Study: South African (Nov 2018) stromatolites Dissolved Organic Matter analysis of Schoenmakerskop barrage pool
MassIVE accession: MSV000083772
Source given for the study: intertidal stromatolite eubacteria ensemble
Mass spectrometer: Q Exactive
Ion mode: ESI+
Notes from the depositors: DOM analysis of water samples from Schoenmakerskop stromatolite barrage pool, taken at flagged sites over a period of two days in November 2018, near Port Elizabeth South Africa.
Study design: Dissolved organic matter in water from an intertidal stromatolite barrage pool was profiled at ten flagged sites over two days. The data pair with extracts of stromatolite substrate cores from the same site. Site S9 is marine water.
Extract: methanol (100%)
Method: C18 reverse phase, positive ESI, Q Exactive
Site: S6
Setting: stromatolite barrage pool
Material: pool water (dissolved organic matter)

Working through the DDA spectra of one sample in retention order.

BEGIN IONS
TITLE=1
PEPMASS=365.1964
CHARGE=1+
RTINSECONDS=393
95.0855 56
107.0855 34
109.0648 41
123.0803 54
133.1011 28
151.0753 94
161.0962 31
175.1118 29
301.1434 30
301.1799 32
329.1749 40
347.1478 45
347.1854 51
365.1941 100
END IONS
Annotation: Ion formula C20H29O6+; adduct and structure open.
Peak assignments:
95.0855: C7H11+
107.0855: C8H11+
109.0648: C7H9O+
151.0753: C9H11O2+
161.0962: C11H13O+
175.1118: C12H15O+
301.1434: C18H21O4+
301.1799: C19H25O3+
329.1749: C20H25O4+
347.1854: C20H27O5+
365.1941: C20H29O6+ precursor

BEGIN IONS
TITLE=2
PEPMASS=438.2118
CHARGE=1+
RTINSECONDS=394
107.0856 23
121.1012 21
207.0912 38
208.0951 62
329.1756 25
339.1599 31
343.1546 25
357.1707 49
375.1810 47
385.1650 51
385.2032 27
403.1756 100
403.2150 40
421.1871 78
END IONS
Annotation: C22H32NO8+; most likely C22H28O8 as [M+NH4]+. No structure assigned.
Peak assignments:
107.0856: C8H11+
329.1756: C20H25O4+
339.1599: C21H23O4+
343.1546: C20H23O5+
357.1707: C21H25O5+
375.1810: C21H27O6+
385.1650: C22H25O6+
403.1756: C22H27O7+
Structure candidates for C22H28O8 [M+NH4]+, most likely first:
Castaneiolide, CCCCCC1CC2=C(C(=O)OC2=O)C(O)C(O)(CCCC)CC2=C1C(=O)OC2=O, p=0.18
CCCCCC1CC2=C(C(=O)OC2=O)C(O)C(O)C(CCCC)C2=C1C(=O)OC2=O, p=0.07
CC1CC12C(=O)C1=C(C(=O)C2O)C2(C)CCCC(C)(CC(=O)O)C2C(O)C1OC=O, p=0.06
something else, p=0.69

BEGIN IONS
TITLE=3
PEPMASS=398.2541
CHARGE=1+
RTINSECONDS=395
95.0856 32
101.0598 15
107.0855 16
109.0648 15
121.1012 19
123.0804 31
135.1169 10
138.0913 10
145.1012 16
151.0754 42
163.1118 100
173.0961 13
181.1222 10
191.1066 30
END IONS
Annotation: C21H36NO6+; most likely C21H32O6 as [M+NH4]+. No structure assigned.
Peak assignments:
95.0856: C7H11+
101.0598: C5H9O2+
107.0855: C8H11+
109.0648: C7H9O+
135.1169: C10H15+
145.1012: C11H13+
151.0754: C9H11O2+
163.1118: C11H15O+
173.0961: C12H13O+
181.1222: C11H17O2+
191.1066: C12H15O2+

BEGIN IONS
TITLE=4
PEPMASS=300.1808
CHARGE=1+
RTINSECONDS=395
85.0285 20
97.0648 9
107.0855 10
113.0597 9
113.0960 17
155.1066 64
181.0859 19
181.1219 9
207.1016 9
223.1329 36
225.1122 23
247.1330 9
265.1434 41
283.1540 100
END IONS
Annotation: C15H26NO5+; most likely C15H22O5 as [M+NH4]+. No structure assigned.
Peak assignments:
85.0285: C4H5O2+
97.0648: C6H9O+
107.0855: C8H11+
113.0597: C6H9O2+
113.0960: C7H13O+
155.1066: C9H15O2+
181.0859: C10H13O3+
181.1219: C11H17O2+
207.1016: C12H15O3+
223.1329: C13H19O3+
225.1122: C12H17O4+
247.1330: C15H19O3+
265.1434: C15H21O4+
283.1540: C15H23O5+

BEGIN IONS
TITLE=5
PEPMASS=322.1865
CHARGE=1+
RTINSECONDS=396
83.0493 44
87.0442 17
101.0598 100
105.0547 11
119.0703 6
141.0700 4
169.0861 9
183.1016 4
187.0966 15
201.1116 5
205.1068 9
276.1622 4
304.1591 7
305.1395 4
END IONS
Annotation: C14H28NO7+; most likely C14H24O7 as [M+NH4]+. No structure assigned.
Peak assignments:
83.0493: C5H7O+
87.0442: C4H7O2+
101.0598: C5H9O2+
105.0547: C4H9O3+
119.0703: C5H11O3+
169.0861: C9H13O3+
187.0966: C9H15O4+
201.1116: C10H17O4+
205.1068: C9H17O5+

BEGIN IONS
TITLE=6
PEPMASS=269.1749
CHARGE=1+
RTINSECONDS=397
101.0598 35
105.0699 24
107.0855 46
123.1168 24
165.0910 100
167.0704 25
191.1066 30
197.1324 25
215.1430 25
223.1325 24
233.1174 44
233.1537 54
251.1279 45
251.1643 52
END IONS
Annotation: Ion formula C15H25O4+; adduct and structure open.
Peak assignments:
101.0598: C5H9O2+
105.0699: C8H9+
107.0855: C8H11+
123.1168: C9H15+
165.0910: C10H13O2+
167.0704: C9H11O3+
191.1066: C12H15O2+
197.1324: C15H17+
215.1430: C15H19O+
223.1325: C13H19O3+
233.1537: C15H21O2+
251.1643: C15H23O3+

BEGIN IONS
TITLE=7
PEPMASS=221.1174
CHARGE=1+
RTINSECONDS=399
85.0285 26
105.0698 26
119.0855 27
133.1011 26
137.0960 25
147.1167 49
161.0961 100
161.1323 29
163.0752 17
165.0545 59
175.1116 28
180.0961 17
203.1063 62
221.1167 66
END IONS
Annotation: Ion formula C13H17O3+; adduct and structure open.
Peak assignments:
85.0285: C4H5O2+
105.0698: C8H9+
119.0855: C9H11+
137.0960: C9H13O+
147.1167: C11H15+
161.0961: C11H13O+
163.0752: C10H11O2+
165.0545: C9H9O3+
175.1116: C12H15O+
203.1063: C13H15O2+
221.1167: C13H17O3+ precursor

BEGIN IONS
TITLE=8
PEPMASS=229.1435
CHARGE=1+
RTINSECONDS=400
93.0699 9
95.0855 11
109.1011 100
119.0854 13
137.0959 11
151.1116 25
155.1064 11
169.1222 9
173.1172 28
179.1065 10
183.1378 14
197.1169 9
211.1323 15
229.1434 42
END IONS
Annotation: C12H21O4+; most likely C12H20O4 as [M+H]+. No structure assigned.
Peak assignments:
93.0699: C7H9+
95.0855: C7H11+
109.1011: C8H13+
119.0854: C9H11+
137.0959: C9H13O+
151.1116: C10H15O+
155.1064: C9H15O2+
169.1222: C10H17O2+
173.1172: C9H17O3+
179.1065: C11H15O2+
183.1378: C11H19O2+
197.1169: C11H17O3+
211.1323: C12H19O3+
229.1434: C12H21O4+ precursor

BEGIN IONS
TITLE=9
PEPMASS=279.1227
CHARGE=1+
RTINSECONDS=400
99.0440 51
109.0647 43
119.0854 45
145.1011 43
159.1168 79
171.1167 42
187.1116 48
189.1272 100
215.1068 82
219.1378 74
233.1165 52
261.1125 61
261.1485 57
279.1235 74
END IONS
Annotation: C15H19O5+; most likely C15H18O5 as [M+H]+. No structure assigned.
Peak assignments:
99.0440: C5H7O2+
109.0647: C7H9O+
119.0854: C9H11+
145.1011: C11H13+
159.1168: C12H15+
171.1167: C13H15+
187.1116: C13H15O+
189.1272: C13H17O+
215.1068: C14H15O2+
233.1165: C14H17O3+
261.1125: C15H17O4+
279.1235: C15H19O5+ precursor

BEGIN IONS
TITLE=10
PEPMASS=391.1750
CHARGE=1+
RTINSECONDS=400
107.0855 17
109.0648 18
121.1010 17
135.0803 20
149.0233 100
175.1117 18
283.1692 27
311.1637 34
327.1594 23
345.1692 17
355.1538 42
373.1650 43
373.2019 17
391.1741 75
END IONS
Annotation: C21H27O7+; most likely C21H26O7 as [M+H]+. No structure assigned.
Peak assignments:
107.0855: C8H11+
109.0648: C7H9O+
149.0233: C8H5O3+
175.1117: C12H15O+
283.1692: C19H23O2+
311.1637: C20H23O3+
327.1594: C20H23O4+
345.1692: C20H25O5+
355.1538: C21H23O5+
373.1650: C21H25O6+
391.1741: C21H27O7+ precursor

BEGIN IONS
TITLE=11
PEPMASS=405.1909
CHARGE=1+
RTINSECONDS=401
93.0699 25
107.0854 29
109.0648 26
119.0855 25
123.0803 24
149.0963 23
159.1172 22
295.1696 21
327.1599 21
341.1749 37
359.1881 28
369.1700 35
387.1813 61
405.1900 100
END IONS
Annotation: C22H29O7+; most likely C22H28O7 as [M+H]+. No structure assigned.
Peak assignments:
93.0699: C7H9+
107.0854: C8H11+
109.0648: C7H9O+
119.0855: C9H11+
149.0963: C10H13O+
159.1172: C12H15+
295.1696: C20H23O2+
327.1599: C20H23O4+
341.1749: C21H25O4+
369.1700: C22H25O5+
387.1813: C22H27O6+
405.1900: C22H29O7+ precursor

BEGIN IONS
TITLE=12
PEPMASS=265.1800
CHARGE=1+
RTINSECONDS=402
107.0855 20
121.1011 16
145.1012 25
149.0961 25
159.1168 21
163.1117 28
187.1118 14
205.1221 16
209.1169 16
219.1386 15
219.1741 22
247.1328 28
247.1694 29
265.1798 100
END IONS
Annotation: Ion formula C16H25O3+; adduct and structure open.
Peak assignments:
107.0855: C8H11+
145.1012: C11H13+
149.0961: C10H13O+
159.1168: C12H15+
163.1117: C11H15O+
187.1118: C13H15O+
205.1221: C13H17O2+
209.1169: C12H17O3+
219.1386: C14H19O2+
219.1741: C15H23O+
247.1694: C16H23O2+
265.1798: C16H25O3+ precursor

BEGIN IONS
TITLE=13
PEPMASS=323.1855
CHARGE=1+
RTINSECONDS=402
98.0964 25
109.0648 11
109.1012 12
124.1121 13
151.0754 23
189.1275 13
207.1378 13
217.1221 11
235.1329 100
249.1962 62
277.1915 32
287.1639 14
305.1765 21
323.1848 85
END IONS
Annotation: Ion formula C18H27O5+; adduct and structure open.
Peak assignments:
109.0648: C7H9O+
109.1012: C8H13+
151.0754: C9H11O2+
189.1275: C13H17O+
207.1378: C13H19O2+
217.1221: C14H17O2+
235.1329: C14H19O3+
287.1639: C18H23O3+
323.1848: C18H27O5+ precursor

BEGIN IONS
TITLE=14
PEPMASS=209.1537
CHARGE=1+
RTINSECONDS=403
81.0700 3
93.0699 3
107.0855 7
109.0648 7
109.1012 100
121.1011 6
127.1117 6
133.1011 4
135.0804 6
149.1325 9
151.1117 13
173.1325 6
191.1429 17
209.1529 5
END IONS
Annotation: Ion formula C13H21O2+; adduct and structure open.
Peak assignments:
107.0855: C8H11+
109.0648: C7H9O+
109.1012: C8H13+
127.1117: C8H15O+
149.1325: C11H17+
151.1117: C10H15O+
173.1325: C13H17+
191.1429: C13H19O+
209.1529: C13H21O2+ precursor

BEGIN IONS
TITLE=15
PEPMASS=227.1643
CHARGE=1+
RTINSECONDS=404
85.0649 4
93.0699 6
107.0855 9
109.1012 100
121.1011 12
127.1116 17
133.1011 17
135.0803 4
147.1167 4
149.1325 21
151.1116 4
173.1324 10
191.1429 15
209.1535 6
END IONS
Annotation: C13H23O3+; most likely C13H22O3 as [M+H]+. No structure assigned.
Peak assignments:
93.0699: C7H9+
107.0855: C8H11+
109.1012: C8H13+
127.1116: C8H15O+
149.1325: C11H17+
151.1116: C10H15O+
173.1324: C13H17+
191.1429: C13H19O+
209.1535: C13H21O2+

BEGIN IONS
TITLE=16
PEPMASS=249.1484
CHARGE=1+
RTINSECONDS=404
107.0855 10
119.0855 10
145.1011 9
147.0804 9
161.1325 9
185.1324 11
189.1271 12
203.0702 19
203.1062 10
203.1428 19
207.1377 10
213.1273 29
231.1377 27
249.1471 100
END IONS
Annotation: Ion formula C15H21O3+; adduct and structure open.
Peak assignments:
107.0855: C8H11+
119.0855: C9H11+
145.1011: C11H13+
147.0804: C10H11O+
161.1325: C12H17+
185.1324: C14H17+
189.1271: C13H17O+
203.1062: C13H15O2+
203.1428: C14H19O+
207.1377: C13H19O2+
213.1273: C15H17O+
231.1377: C15H19O2+
249.1471: C15H21O3+ precursor

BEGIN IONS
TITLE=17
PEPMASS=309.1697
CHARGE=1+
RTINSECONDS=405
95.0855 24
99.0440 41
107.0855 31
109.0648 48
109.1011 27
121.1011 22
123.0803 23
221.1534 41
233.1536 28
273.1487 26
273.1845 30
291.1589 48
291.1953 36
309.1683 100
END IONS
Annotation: Ion formula C17H25O5+; adduct and structure open.
Peak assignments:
95.0855: C7H11+
99.0440: C5H7O2+
107.0855: C8H11+
109.0648: C7H9O+
109.1011: C8H13+
221.1534: C14H21O2+
233.1536: C15H21O2+
273.1487: C17H21O3+
291.1589: C17H23O4+
309.1683: C17H25O5+ precursor

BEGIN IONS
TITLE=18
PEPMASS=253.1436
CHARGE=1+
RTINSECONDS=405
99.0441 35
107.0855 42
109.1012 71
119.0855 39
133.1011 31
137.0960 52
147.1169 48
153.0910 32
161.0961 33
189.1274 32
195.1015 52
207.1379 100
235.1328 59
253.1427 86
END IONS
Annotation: Ion formula C14H21O4+; adduct and structure open.
Peak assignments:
99.0441: C5H7O2+
107.0855: C8H11+
109.1012: C8H13+
119.0855: C9H11+
137.0960: C9H13O+
147.1169: C11H15+
153.0910: C9H13O2+
161.0961: C11H13O+
189.1274: C13H17O+
195.1015: C11H15O3+
207.1379: C13H19O2+
235.1328: C14H19O3+
253.1427: C14H21O4+ precursor

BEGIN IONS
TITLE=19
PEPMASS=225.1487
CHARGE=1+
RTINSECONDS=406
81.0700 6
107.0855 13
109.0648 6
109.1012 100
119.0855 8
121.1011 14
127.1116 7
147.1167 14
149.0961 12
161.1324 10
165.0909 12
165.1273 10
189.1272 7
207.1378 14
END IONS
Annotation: Ion formula C13H21O3+; adduct and structure open.
Peak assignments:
81.0700: C6H9+
107.0855: C8H11+
109.0648: C7H9O+
109.1012: C8H13+
119.0855: C9H11+
127.1116: C8H15O+
147.1167: C11H15+
149.0961: C10H13O+
161.1324: C12H17+
165.0909: C10H13O2+
165.1273: C11H17O+
189.1272: C13H17O+
207.1378: C13H19O2+

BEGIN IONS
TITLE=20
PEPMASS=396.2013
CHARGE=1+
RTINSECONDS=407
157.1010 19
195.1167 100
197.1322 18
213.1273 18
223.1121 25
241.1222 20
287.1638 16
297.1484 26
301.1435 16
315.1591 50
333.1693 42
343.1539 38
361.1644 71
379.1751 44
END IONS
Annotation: C20H30NO7+; most likely C20H26O7 as [M+NH4]+. No structure assigned.
Peak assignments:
157.1010: C12H13+
195.1167: C15H15+
197.1322: C15H17+
213.1273: C15H17O+
287.1638: C18H23O3+
297.1484: C19H21O3+
301.1435: C18H21O4+
315.1591: C19H23O4+
333.1693: C19H25O5+
343.1539: C20H23O5+
361.1644: C20H25O6+
379.1751: C20H27O7+

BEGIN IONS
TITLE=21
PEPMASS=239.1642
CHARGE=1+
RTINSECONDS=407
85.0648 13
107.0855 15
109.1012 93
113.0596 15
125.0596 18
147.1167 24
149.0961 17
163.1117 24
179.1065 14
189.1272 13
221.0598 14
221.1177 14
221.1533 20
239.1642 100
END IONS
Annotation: Ion formula C14H23O3+; adduct and structure open.
Peak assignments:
85.0648: C5H9O+
107.0855: C8H11+
109.1012: C8H13+
113.0596: C6H9O2+
125.0596: C7H9O2+
147.1167: C11H15+
149.0961: C10H13O+
163.1117: C11H15O+
179.1065: C11H15O2+
189.1272: C13H17O+
221.1533: C14H21O2+
239.1642: C14H23O3+ precursor

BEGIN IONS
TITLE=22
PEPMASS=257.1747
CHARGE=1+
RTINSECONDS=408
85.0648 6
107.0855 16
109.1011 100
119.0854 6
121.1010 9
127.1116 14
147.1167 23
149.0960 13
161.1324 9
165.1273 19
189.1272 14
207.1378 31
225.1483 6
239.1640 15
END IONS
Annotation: C14H25O4+; most likely C14H24O4 as [M+H]+. No structure assigned.
Peak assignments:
85.0648: C5H9O+
107.0855: C8H11+
109.1011: C8H13+
119.0854: C9H11+
127.1116: C8H15O+
147.1167: C11H15+
161.1324: C12H17+
165.1273: C11H17O+
189.1272: C13H17O+
207.1378: C13H19O2+
225.1483: C13H21O3+
239.1640: C14H23O3+

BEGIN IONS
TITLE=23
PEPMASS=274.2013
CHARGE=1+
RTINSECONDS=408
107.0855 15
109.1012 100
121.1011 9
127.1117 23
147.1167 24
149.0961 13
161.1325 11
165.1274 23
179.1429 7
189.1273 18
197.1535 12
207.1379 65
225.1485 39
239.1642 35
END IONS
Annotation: C14H28NO4+; most likely C14H24O4 as [M+NH4]+. No structure assigned.
Peak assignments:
107.0855: C8H11+
109.1012: C8H13+
127.1117: C8H15O+
147.1167: C11H15+
149.0961: C10H13O+
161.1325: C12H17+
165.1274: C11H17O+
179.1429: C12H19O+
189.1273: C13H17O+
197.1535: C12H21O2+
207.1379: C13H19O2+
225.1485: C13H21O3+
239.1642: C14H23O3+

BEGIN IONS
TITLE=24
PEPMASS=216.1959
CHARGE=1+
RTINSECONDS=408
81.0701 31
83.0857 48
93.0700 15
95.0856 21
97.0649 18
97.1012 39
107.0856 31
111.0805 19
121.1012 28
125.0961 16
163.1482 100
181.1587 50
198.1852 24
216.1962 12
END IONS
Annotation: Ion formula C12H26NO2+; adduct and structure open.
Peak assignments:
81.0701: C6H9+
83.0857: C6H11+
93.0700: C7H9+
95.0856: C7H11+
97.0649: C6H9O+
97.1012: C7H13+
107.0856: C8H11+
111.0805: C7H11O+
163.1482: C12H19+
181.1587: C12H21O+
198.1852: C12H24NO+
216.1962: C12H26NO2+ precursor

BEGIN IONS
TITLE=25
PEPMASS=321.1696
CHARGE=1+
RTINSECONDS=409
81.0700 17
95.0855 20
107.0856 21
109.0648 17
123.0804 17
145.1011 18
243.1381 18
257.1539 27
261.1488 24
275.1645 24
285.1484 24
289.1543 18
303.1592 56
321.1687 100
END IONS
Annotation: Ion formula C18H25O5+; adduct and structure open.
Peak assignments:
81.0700: C6H9+
95.0855: C7H11+
107.0856: C8H11+
109.0648: C7H9O+
145.1011: C11H13+
243.1381: C16H19O2+
257.1539: C17H21O2+
261.1488: C16H21O3+
275.1645: C17H23O3+
285.1484: C18H21O3+
303.1592: C18H23O4+
321.1687: C18H25O5+ precursor

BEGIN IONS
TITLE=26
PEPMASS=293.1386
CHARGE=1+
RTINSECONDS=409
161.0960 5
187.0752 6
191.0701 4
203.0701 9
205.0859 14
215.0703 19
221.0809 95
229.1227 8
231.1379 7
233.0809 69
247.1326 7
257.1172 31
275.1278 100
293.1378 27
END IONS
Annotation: C16H21O5+; most likely C16H20O5 as [M+H]+. No structure assigned.
Peak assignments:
161.0960: C11H13O+
187.0752: C12H11O2+
191.0701: C11H11O3+
203.0701: C12H11O3+
205.0859: C12H13O3+
215.0703: C13H11O3+
221.0809: C12H13O4+
229.1227: C15H17O2+
231.1379: C15H19O2+
233.0809: C13H13O4+
247.1326: C15H19O3+
257.1172: C16H17O3+
275.1278: C16H19O4+
293.1378: C16H21O5+ precursor

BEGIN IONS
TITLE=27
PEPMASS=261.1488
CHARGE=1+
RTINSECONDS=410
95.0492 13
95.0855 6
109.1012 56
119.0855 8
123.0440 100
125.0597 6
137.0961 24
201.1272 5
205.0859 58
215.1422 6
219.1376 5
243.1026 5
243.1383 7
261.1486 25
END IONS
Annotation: Ion formula C16H21O3+; adduct and structure open.
Peak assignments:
95.0492: C6H7O+
95.0855: C7H11+
109.1012: C8H13+
119.0855: C9H11+
123.0440: C7H7O2+
125.0597: C7H9O2+
137.0961: C9H13O+
201.1272: C14H17O+
205.0859: C12H13O3+
215.1422: C15H19O+
219.1376: C14H19O2+
243.1383: C16H19O2+
261.1486: C16H21O3+ precursor

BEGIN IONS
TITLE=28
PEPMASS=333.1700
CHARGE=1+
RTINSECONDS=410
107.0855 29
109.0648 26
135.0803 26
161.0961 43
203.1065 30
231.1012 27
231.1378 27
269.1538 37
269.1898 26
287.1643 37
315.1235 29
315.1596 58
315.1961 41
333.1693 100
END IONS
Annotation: Ion formula C19H25O5+; adduct and structure open.
Peak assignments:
107.0855: C8H11+
109.0648: C7H9O+
161.0961: C11H13O+
203.1065: C13H15O2+
231.1012: C14H15O3+
231.1378: C15H19O2+
269.1538: C18H21O2+
287.1643: C18H23O3+
315.1596: C19H23O4+
333.1693: C19H25O5+ precursor

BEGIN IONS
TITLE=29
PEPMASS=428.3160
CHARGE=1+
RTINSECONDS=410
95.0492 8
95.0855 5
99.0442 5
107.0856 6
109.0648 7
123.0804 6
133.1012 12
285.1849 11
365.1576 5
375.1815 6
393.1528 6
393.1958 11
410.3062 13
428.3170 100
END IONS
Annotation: C27H42NO3+; most likely C27H41NO3 as [M+H]+. No structure assigned. Likely class: Steroids and steroid derivatives.
Peak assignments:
95.0492: C6H7O+
95.0855: C7H11+
99.0442: C5H7O2+
107.0856: C8H11+
109.0648: C7H9O+
285.1849: C19H25O2+
410.3062: C27H40NO2+
428.3170: C27H42NO3+ precursor
Structure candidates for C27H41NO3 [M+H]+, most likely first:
CC1CCC2(NC1)OC1CC3C4C(=O)C=C5CC(O)CCC5(C)C4CCC3(C)C1C2C, p=0.16
something else, p=0.84

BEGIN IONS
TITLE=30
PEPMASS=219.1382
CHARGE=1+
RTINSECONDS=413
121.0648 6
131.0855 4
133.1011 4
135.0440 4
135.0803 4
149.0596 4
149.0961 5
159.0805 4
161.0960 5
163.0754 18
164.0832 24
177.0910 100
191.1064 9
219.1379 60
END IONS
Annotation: Ion formula C14H19O2+; adduct and structure open.
Peak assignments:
121.0648: C8H9O+
131.0855: C10H11+
135.0440: C8H7O2+
149.0596: C9H9O2+
149.0961: C10H13O+
159.0805: C11H11O+
161.0960: C11H13O+
163.0754: C10H11O2+
164.0832: C10H12O2+•
177.0910: C11H13O2+
191.1064: C12H15O2+
219.1379: C14H19O2+ precursor

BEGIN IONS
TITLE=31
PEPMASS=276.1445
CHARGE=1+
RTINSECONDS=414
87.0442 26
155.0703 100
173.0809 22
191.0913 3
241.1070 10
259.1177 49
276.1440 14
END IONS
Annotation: Ion formula C12H22NO6+; adduct and structure open.
Peak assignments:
87.0442: C4H7O2+
155.0703: C8H11O3+
173.0809: C8H13O4+
241.1070: C12H17O5+
259.1177: C12H19O6+
276.1440: C12H22NO6+ precursor

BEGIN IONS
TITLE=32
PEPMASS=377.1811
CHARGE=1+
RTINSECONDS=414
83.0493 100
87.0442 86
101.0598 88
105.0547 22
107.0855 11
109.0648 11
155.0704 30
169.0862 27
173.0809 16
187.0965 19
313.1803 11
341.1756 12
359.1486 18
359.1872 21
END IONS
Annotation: C17H29O9+; most likely C17H28O9 as [M+H]+. No structure assigned.
Peak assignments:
83.0493: C5H7O+
87.0442: C4H7O2+
101.0598: C5H9O2+
105.0547: C4H9O3+
107.0855: C8H11+
109.0648: C7H9O+
155.0704: C8H11O3+
169.0862: C9H13O3+
173.0809: C8H13O4+
187.0965: C9H15O4+

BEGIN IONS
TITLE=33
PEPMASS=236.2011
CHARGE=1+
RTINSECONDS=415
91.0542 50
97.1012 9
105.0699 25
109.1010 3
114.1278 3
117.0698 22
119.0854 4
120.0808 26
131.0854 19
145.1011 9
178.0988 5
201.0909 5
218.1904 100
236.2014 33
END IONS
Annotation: C15H26NO+; most likely C15H25NO as [M+H]+. No structure assigned. Likely class: Benzene and substituted derivatives.
Peak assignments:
91.0542: C7H7+
97.1012: C7H13+
105.0699: C8H9+
117.0698: C9H9+
119.0854: C9H11+
120.0808: C8H10N+
218.1904: C15H24N+
236.2014: C15H26NO+ precursor
Structure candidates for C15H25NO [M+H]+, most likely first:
2-amino-1-phenylnonan-3-ol, CCCCCCC(O)C(N)Cc1ccccc1, p=0.23
2-amino-7-methyl-1-phenyloctan-3-ol, CC(C)CCCC(O)C(N)Cc1ccccc1, p=0.04
something else, p=0.73
